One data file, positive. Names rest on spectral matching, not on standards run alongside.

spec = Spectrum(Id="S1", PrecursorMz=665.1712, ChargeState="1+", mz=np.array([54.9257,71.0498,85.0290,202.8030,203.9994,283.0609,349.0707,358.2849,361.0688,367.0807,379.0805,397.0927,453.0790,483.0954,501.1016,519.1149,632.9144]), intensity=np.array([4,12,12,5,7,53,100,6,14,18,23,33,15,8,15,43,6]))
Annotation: Ion C30H33O17+, likely [M+H]+ of C30H32O17; structure open. Class: Flavonoids. RT 269 s.
Peaks:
  m/z 519.1149 C24H23O13+
  m/z 397.0927 C21H17O8+
  m/z 349.0707 C20H13O6+
  m/z 283.0609 C16H11O5+
  m/z 85.0290 C4H5O2+
  m/z 71.0498 C4H7O+
Structure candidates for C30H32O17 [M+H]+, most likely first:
  CC1OC(OC2C(c3c(O)cc4oc(-c5ccc(O)cc5)cc(=O)c4c3O)OC(COC(=O)CC(=O)O)C(O)C2O)C(O)C(O)C1O (in silico) (0.12)
  not listed (0.88)

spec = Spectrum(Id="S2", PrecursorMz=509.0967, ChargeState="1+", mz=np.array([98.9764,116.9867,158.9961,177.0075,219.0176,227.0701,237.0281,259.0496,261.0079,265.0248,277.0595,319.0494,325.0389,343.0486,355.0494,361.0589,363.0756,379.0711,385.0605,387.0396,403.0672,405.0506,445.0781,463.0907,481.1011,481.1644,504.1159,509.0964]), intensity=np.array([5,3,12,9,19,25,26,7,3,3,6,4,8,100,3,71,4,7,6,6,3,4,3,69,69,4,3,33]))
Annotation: Unknown. RT 256 s.

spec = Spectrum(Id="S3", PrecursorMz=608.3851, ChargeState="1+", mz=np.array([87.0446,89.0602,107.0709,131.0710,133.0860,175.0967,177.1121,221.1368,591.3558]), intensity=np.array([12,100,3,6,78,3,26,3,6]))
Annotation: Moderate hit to HO-PEG13-OH, OCCOCCOCCOCCOCCOCCOCCOCCOCCOCCOCCOCCOCCO; C26H54O14 as [M+NH4]+. The formula is firmer than the structure. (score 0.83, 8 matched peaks). RT 258 s.
Peaks:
  m/z 177.1121 C8H17O4+
  m/z 133.0860 C6H13O3+
  m/z 89.0602 C4H9O2+
  m/z 87.0446 C4H7O2+

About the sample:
Source: Ficus carica
Instrument: Orbitrap Fusion
Material: leaf
Setting: botanical garden, adult live plants
Study: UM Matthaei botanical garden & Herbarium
Keywords: Plant peptides
